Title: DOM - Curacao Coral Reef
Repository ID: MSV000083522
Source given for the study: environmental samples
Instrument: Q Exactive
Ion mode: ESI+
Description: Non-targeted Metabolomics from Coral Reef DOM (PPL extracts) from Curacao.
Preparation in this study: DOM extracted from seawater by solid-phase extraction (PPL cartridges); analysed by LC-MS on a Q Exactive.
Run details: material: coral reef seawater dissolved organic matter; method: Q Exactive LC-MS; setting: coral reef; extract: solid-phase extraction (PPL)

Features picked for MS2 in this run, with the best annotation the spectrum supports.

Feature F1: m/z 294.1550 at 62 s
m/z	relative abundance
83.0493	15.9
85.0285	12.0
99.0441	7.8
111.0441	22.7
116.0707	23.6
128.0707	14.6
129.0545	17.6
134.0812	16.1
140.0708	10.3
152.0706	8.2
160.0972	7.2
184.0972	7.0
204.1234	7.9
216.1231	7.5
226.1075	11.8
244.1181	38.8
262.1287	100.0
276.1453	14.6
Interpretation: Ion C12H24NO7+, likely [M+H]+ of C12H23NO7; structure open. Confidence 0.97.

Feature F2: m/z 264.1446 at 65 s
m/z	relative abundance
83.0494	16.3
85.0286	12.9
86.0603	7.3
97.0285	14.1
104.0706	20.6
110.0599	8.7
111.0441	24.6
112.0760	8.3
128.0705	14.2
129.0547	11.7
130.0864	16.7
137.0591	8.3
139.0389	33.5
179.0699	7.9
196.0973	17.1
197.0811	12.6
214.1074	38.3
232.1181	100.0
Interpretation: The ion is C11H22NO6+. Confidence 0.91.

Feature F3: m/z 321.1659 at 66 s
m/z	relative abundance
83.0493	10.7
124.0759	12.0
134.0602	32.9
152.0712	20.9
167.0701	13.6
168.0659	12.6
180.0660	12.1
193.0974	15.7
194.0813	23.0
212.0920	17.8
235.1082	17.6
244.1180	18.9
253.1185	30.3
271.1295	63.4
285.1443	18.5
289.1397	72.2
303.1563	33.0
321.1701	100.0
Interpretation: Not annotated.

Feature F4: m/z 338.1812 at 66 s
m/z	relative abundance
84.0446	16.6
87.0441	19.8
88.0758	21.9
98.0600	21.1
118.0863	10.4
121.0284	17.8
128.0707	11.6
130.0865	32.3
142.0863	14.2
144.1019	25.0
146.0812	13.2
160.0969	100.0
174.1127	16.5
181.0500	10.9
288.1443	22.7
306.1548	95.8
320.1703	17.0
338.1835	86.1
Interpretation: No confident match or formula.

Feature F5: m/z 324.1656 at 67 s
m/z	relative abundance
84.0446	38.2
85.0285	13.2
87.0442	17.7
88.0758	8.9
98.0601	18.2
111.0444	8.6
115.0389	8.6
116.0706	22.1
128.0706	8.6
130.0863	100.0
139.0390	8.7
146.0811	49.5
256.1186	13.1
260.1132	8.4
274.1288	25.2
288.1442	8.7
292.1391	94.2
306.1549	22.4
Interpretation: The ion is C13H26NO8+. Class: Organooxygen compounds. Confidence 1.00.

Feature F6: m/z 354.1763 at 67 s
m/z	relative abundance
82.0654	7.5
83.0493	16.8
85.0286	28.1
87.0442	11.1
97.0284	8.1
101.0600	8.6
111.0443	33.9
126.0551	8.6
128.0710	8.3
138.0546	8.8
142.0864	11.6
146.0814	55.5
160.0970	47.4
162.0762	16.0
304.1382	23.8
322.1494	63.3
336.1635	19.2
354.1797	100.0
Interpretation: Unassigned.

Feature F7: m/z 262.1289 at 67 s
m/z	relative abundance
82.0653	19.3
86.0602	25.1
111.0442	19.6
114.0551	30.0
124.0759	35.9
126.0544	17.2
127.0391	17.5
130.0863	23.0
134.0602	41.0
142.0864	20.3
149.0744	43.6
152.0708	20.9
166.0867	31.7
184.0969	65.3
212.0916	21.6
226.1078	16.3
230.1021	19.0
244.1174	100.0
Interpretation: The ion is C11H20NO6+. Confidence 1.00.

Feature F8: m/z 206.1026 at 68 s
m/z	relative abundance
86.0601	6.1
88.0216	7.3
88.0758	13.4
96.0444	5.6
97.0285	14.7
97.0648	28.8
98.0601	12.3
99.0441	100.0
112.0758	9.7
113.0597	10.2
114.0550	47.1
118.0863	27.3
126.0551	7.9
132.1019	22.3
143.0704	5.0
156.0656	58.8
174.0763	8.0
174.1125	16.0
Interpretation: Assigned ions: 156.0656 C7H10NO3+, 114.0550 C5H8NO2+, 99.0441 C5H7O2+. The ion is C8H16NO5+. Confidence 1.00.

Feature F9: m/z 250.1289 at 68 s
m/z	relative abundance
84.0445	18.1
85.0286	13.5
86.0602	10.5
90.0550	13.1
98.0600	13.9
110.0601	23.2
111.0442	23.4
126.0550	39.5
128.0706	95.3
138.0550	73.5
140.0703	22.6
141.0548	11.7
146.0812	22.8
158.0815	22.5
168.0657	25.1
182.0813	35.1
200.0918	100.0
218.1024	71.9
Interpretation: Ion C10H20NO6+, likely [M+H]+ of C10H19NO6; structure open. Class: Organooxygen compounds. Confidence 0.91.

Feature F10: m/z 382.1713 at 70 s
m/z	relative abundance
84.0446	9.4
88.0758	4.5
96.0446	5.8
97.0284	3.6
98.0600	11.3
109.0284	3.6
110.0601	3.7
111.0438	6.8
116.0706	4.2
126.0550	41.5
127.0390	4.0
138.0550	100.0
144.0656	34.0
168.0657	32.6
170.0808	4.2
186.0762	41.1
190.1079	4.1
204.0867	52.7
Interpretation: Ion C15H28NO10+, likely [M+H]+ of C15H27NO10; structure open. Class: Organooxygen compounds. Confidence 0.98.

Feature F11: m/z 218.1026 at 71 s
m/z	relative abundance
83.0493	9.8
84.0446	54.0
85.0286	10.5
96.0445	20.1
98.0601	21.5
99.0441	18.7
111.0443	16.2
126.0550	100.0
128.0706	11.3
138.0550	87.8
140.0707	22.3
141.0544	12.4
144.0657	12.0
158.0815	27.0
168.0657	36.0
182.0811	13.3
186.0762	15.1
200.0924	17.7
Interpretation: The ion is C9H16NO5+. Confidence 1.00.

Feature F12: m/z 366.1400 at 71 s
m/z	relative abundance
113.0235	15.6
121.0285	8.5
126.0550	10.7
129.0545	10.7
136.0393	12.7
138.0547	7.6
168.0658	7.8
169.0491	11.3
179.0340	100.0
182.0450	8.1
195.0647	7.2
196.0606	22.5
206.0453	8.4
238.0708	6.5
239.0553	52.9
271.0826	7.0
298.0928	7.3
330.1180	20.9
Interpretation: Ion C14H24NO10+, likely [M+H]+ of C14H23NO10; structure open. Confidence 0.96.

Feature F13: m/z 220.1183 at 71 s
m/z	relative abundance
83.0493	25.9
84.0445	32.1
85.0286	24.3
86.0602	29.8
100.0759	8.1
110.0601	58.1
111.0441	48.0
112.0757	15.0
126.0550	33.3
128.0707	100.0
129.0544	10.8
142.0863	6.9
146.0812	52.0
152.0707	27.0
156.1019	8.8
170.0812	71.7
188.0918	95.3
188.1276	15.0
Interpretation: Ion C9H18NO5+, likely [M+H]+ of C9H17NO5; structure open. Class: Organooxygen compounds. Confidence 0.98.

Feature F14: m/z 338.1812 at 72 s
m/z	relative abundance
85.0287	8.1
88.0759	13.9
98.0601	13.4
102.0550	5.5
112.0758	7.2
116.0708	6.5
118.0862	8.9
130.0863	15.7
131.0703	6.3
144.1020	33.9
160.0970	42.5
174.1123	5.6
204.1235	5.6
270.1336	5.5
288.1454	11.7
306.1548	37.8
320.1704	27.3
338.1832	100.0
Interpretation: No confident match or formula.

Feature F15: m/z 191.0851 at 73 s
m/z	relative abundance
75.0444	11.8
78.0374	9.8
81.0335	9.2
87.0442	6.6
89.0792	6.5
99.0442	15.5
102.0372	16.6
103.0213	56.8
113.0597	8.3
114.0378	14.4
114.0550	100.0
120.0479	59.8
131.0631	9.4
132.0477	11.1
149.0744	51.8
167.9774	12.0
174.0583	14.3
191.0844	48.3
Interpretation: Ion C7H15N2O2S+, likely [M+H]+ of C7H14N2O2S; structure open. Class: Carboxylic acids and derivatives. Confidence 0.87.
Ranked candidates for C7H14N2O2S [M+H]+: S-[2-(3-aminopropanoylamino)ethyl] ethanethioate, CC(=O)SCCNC(=O)CCN: 0.38 | CC(=O)NCCC(=O)SCCN (in silico): 0.04 | other: 0.58

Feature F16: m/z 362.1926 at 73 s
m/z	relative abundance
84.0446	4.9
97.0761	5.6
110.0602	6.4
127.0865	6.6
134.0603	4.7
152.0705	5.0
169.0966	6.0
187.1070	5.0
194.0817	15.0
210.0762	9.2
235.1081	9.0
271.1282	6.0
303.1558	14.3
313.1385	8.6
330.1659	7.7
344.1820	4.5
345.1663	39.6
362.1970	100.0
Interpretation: Not annotated.

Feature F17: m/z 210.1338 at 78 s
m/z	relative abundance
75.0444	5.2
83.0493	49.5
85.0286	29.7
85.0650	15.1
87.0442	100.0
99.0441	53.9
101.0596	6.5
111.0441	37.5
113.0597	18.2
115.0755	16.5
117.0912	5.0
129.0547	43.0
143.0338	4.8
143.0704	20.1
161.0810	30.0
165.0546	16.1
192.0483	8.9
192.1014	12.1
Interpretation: Ion C8H20NO5+, likely [M+NH4]+ of C8H16O5; structure open. Class: Organooxygen compounds. Confidence 0.95.

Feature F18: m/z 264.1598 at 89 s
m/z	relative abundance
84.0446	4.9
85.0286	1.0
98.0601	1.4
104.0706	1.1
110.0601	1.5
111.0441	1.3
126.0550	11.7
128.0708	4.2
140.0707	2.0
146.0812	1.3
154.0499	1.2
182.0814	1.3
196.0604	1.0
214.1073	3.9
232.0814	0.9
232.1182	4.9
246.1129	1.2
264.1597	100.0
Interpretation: Fragment formulas: 126.0550 C6H8NO2+, 84.0446 C4H6NO+. The ion is C15H22NO3+. Confidence 0.97.

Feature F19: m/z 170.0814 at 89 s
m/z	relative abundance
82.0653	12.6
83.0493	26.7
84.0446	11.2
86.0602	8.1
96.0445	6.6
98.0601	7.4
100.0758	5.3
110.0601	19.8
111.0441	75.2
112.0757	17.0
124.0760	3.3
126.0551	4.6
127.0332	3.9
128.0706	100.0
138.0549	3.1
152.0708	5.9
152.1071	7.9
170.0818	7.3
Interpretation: The ion is C8H12NO3+. Possibly formed in the source. Confidence 1.00.

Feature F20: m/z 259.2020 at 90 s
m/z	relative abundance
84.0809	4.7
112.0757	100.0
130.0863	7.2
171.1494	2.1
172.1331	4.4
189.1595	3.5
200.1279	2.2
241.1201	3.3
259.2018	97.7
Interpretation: Fragment formulas: 130.0863 C6H12NO2+, 112.0757 C6H10NO+. The ion is C13H27N2O3+. Confidence 0.98.

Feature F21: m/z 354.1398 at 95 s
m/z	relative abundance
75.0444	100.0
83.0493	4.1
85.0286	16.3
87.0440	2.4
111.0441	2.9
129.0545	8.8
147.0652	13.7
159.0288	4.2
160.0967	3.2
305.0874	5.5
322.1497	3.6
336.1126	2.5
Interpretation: Main product ions: 85.0286 C4H5O2+, 75.0444 C3H7O2+. The ion is C13H24NO10+. Confidence 0.91.

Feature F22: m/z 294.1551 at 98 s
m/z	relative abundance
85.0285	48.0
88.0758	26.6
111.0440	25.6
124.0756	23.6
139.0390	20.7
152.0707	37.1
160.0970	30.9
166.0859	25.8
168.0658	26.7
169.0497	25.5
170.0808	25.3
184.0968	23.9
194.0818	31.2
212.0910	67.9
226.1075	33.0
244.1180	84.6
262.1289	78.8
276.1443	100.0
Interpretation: Ion C12H24NO7+, likely [M+H]+ of C12H23NO7; structure open. Confidence 0.94.

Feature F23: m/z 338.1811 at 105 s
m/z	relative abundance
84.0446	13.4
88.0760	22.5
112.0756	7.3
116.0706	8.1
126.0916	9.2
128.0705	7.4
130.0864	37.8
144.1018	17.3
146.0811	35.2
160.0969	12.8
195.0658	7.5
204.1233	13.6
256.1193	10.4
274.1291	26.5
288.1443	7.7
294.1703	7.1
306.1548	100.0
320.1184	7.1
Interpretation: Peaks explained: 306.1548 C13H24NO7+, 130.0864 C6H12NO2+. Tentative composition C14H28NO8+. Confidence 0.86.

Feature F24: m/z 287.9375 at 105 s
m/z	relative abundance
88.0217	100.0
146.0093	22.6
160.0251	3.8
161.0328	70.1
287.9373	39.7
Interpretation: Unknown.

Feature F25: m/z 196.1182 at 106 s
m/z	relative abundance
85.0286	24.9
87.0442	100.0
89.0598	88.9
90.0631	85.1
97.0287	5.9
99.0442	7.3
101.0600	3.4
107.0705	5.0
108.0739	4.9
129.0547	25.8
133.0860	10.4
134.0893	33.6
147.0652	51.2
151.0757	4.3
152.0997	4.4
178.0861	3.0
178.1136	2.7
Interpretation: Ion C7H18NO5+, likely [M+NH4]+ of C7H14O5; structure open. Confidence 0.97.

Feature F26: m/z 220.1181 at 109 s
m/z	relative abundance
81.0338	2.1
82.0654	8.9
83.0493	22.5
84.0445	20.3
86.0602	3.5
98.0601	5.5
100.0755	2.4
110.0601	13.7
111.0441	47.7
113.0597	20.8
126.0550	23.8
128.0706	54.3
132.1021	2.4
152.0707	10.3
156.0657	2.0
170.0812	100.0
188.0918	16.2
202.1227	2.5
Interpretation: The ion is C9H18NO5+. Class: Organooxygen compounds. Confidence 1.00.

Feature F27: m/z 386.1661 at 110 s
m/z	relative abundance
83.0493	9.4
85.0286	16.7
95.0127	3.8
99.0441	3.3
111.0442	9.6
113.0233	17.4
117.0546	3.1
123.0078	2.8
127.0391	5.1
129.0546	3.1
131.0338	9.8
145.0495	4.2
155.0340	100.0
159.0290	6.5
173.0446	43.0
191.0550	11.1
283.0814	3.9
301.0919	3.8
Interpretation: Ion C14H28NO11+, likely [M+NH4]+ of C14H24O11; structure open. Class: Organooxygen compounds. Confidence 0.98.

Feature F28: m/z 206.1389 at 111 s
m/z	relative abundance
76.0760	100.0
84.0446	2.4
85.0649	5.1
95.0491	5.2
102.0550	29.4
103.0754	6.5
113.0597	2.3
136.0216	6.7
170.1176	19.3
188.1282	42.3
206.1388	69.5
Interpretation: Neutral losses: H2O (water) to 188.1282, H4O2 (two waters) to 170.1176. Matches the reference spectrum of Dexpanthenol. Formula C9H19NO4, ion [M+H]+, structure CC(C)(CO)C(O)C(=O)NCCCO. Compound class: Lipids and lipid-like molecules > Fatty Acyls.

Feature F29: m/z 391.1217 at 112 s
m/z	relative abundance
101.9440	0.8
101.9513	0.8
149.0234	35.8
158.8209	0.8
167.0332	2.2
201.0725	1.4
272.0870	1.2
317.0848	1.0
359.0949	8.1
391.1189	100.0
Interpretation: Ion C14H24NaO11+, likely [M+Na]+ of C14H24O11; structure open. Class: Organooxygen compounds. This ion alone may not settle the call. Confidence 0.92.
